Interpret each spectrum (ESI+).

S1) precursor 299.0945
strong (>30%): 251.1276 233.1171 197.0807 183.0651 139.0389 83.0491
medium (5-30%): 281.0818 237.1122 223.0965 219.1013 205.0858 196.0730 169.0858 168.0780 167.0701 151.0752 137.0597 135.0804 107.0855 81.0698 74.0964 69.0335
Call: Likely formula C14H18O5S ([M+H]+, ion C14H19O5S+). Retention 3.5 min.
Peak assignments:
69.0335 C4H5O+
81.0698 C6H9+
83.0491 C5H7O+
107.0855 C8H11+ (C6H8O5S lost)
135.0804 C9H11O+ (C5H8O4S lost)
137.0597 C8H9O2+ (C6H10O3S lost)
139.0389 C7H7O3+ (C7H12O2S lost)
151.0752 C9H11O2+ (C5H8O3S lost)
167.0701 C9H11O3+ (C5H8O2S lost)
168.0780 C9H12O3+•
169.0858 C9H13O3+ (C5H6O2S lost)
183.0651 C9H11O4+ (C5H8OS lost)
196.0730 C10H12O4+•
197.0807 C10H13O4+ (C4H6OS lost)
205.0858 C12H13O3+ (C2H6O2S lost)
219.1013 C13H15O3+ (CH4O2S lost)
223.0965 C12H15O4+ (C2H4OS lost)
233.1171 C14H17O3+ (H2O2S lost)
237.1122 C13H17O4+ (CH2OS lost)
251.1276 C14H19O4+ (OS lost)

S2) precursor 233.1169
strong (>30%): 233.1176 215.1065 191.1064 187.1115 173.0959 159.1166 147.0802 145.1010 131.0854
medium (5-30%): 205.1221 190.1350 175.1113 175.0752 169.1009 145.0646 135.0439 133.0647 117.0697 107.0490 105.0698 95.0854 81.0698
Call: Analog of Terrecyclic Acid (C=C1C(=O)CC2C3CCC(C(=O)O)C12CC3(C)C); mass difference -16.0313, -CH4. 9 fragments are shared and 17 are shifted. Likely C14H16O3, observed as [M+H]+. The scaffold is a hypothesis. May be an in-source fragment of S1. Retention 3.5 min.
Peak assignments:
95.0854 C7H11+ (C7H6O3 lost)
105.0698 C8H9+ (C6H8O3 lost)
107.0490 C7H7O+ (C7H10O2 lost)
117.0697 C9H9+ (C5H8O3 lost)
131.0854 C10H11+ (C4H6O3 lost)
133.0647 C9H9O+ (C5H8O2 lost)
135.0439 C8H7O2+ (C6H10O lost)
145.0646 C10H9O+ (C4H8O2 lost)
145.1010 C11H13+ (C3H4O3 lost)
147.0802 C10H11O+ (C4H6O2 lost)
159.1166 C12H15+ (C2H2O3 lost)
169.1009 C13H13+ (CH2O2 + H2O lost)
173.0959 C12H13O+ (C2H4O2 lost)
175.0752 C11H11O2+ (C3H6O lost)
175.1113 C12H15O+ (C2H2O2 lost)
187.1115 C13H15O+ (CH2O2 lost)
191.1064 C12H15O2+ (C2H2O lost)
205.1221 C13H17O2+ (CO lost)
215.1065 C14H15O2+ (H2O lost)
233.1176 C14H17O3+ precursor

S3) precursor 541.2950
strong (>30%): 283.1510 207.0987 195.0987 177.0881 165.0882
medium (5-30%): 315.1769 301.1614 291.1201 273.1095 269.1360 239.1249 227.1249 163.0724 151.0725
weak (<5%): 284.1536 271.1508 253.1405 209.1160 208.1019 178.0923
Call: No confident match or formula. Retention 3.6 min.

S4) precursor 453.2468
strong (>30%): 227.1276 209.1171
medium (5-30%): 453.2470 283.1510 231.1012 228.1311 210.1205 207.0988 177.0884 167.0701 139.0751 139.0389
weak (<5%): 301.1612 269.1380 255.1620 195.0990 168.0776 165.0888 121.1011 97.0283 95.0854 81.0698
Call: Composition C24H37O8+; not identified further. Retention 3.6 min.
Peak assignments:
81.0698 C6H9+
139.0389 C7H7O3+
139.0751 C8H11O2+
167.0701 C9H11O3+
209.1171 C12H17O3+
227.1276 C12H19O4+
231.1012 C14H15O3+
453.2470 C24H37O8+ precursor

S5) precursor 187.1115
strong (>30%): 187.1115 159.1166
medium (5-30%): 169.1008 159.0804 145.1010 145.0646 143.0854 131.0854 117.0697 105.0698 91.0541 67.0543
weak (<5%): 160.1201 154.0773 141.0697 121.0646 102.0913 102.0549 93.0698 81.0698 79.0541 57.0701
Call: Composition C13H15O+; not identified further. Co-elutes with S2, which gives this ion as a fragment: possibly formed in the source. Retention 3.6 min.
Peak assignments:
57.0701 C4H9+ (C9H6O lost)
67.0543 C5H7+ (C8H8O lost)
79.0541 C6H7+ (C7H8O lost)
81.0698 C6H9+ (C7H6O lost)
91.0541 C7H7+ (C6H8O lost)
93.0698 C7H9+ (C6H6O lost)
105.0698 C8H9+ (C5H6O lost)
117.0697 C9H9+ (C4H6O lost)
121.0646 C8H9O+ (C5H6 lost)
131.0854 C10H11+ (C3H4O lost)
141.0697 C11H9+ (C2H6O lost)
143.0854 C11H11+ (C2H4O lost)
145.0646 C10H9O+ (C3H6 lost)
145.1010 C11H13+ (C2H2O lost)
159.0804 C11H11O+ (C2H4 lost)
159.1166 C12H15+ (CO lost)
169.1008 C13H13+ (H2O lost)
187.1115 C13H15O+ precursor

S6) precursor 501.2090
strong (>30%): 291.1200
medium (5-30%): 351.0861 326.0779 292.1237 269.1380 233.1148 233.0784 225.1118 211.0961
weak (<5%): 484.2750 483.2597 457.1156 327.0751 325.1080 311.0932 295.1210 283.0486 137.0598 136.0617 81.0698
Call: No annotation. Retention 3.7 min.

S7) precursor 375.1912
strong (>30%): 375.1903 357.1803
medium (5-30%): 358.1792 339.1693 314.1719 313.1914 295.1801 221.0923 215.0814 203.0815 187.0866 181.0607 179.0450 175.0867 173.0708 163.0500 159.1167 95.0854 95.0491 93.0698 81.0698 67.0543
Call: Composition C20H27N2O5+; not identified further. Retention 3.7 min.
Peak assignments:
67.0543 C5H7+
81.0698 C6H9+
93.0698 C7H9+
95.0491 C6H7O+
95.0854 C7H11+
159.1167 C12H15+
163.0500 C8H7N2O2+
173.0708 C10H9N2O+
175.0867 C10H11N2O+
179.0450 C8H7N2O3+ (C12H20O2 lost)
181.0607 C8H9N2O3+ (C12H18O2 lost)
187.0866 C11H11N2O+ (C9H16O4 lost)
203.0815 C11H11N2O2+ (C9H16O3 lost)
215.0814 C12H11N2O2+ (C8H16O3 lost)
221.0923 C11H13N2O3+ (C9H14O2 lost)
295.1801 C19H23N2O+ (CH4O4 lost)
313.1914 C19H25N2O2+ (CH2O3 lost)
339.1693 C20H23N2O3+ (2 H2O lost)
357.1803 C20H25N2O4+ (H2O lost)
375.1903 C20H27N2O5+ precursor

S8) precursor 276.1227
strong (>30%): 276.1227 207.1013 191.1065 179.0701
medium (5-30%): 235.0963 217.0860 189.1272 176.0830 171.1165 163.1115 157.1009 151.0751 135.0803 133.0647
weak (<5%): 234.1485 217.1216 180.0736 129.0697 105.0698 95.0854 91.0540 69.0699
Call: Composition C15H18NO4+; not identified further. Retention 3.7 min.
Peak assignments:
69.0699 C5H9+
91.0540 C7H7+ (C8H11NO4 lost)
95.0854 C7H11+ (C8H7NO4 lost)
105.0698 C8H9+ (C7H9NO4 lost)
129.0697 C10H9+ (C5H9NO4 lost)
133.0647 C9H9O+ (C6H9NO3 lost)
135.0803 C9H11O+ (C6H7NO3 lost)
151.0751 C9H11O2+ (C6H7NO2 lost)
157.1009 C12H13+ (C3H5NO4 lost)
163.1115 C11H15O+ (C4H3NO3 lost)
171.1165 C13H15+ (C2H3NO4 lost)
176.0830 C11H12O2+•
179.0701 C10H11O3+ (C5H7NO lost)
189.1272 C13H17O+ (C2HNO3 lost)
191.1065 C12H15O2+ (C3H3NO2 lost)
207.1013 C12H15O3+ (C3H3NO lost)
217.0860 C13H13O3+ (C2H5NO lost)
217.1216 C14H17O2+ (CHNO2 lost)
235.0963 C13H15O4+ (C2H3N lost)
276.1227 C15H18NO4+ precursor

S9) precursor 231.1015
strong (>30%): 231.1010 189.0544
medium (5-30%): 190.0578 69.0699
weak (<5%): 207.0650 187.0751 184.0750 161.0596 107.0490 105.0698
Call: Composition C14H15O3+; not identified further. Likely class: Coumarins and derivatives. Retention 3.8 min.
Peak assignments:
69.0699 C5H9+ (C9H6O3 lost)
189.0544 C11H9O3+ (C3H6 lost)
231.1010 C14H15O3+ precursor

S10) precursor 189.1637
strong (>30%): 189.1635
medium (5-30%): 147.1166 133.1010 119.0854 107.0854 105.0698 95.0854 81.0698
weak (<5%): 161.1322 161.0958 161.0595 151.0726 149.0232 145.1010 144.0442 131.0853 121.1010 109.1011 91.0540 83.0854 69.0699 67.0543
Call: Composition C14H21+; not identified further. Retention 3.8 min.
Peak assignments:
67.0543 C5H7+ (C9H14 lost)
69.0699 C5H9+ (C9H12 lost)
81.0698 C6H9+ (C8H12 lost)
83.0854 C6H11+ (C8H10 lost)
91.0540 C7H7+ (C7H14 lost)
95.0854 C7H11+ (C7H10 lost)
105.0698 C8H9+ (C6H12 lost)
107.0854 C8H11+ (C6H10 lost)
109.1011 C8H13+ (C6H8 lost)
119.0854 C9H11+ (C5H10 lost)
131.0853 C10H11+ (C4H10 lost)
133.1010 C10H13+ (C4H8 lost)
145.1010 C11H13+ (C3H8 lost)
147.1166 C11H15+ (C3H6 lost)
161.1322 C12H17+ (C2H4 lost)
189.1635 C14H21+ precursor

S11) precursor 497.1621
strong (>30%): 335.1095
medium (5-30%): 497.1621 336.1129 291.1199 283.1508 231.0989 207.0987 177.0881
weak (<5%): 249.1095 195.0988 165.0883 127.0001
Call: Likely formula C21H30O12 ([M+Na]+, ion C21H30NaO12+). Retention 3.8 min.
Peak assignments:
127.0001 C3H4NaO4+
177.0881 C9H14NaO2+
207.0987 C10H16NaO3+
231.0989 C12H16NaO3+
283.1508 C13H24NaO5+
291.1199 C14H20NaO5+
335.1095 C15H20NaO7+ (C6H10O5 lost)
497.1621 C21H30NaO12+ precursor

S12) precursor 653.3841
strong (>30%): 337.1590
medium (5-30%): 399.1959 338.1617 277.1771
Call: No confident match or formula. Retention 3.8 min.

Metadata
Organism: Alternaria
Instrument: Q Exactive
Material: fungal culture extract
Time: 3 weeks
Method: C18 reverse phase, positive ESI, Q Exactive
Extract: ethyl acetate
Title: Chemical and Genetic Fungal Diversity
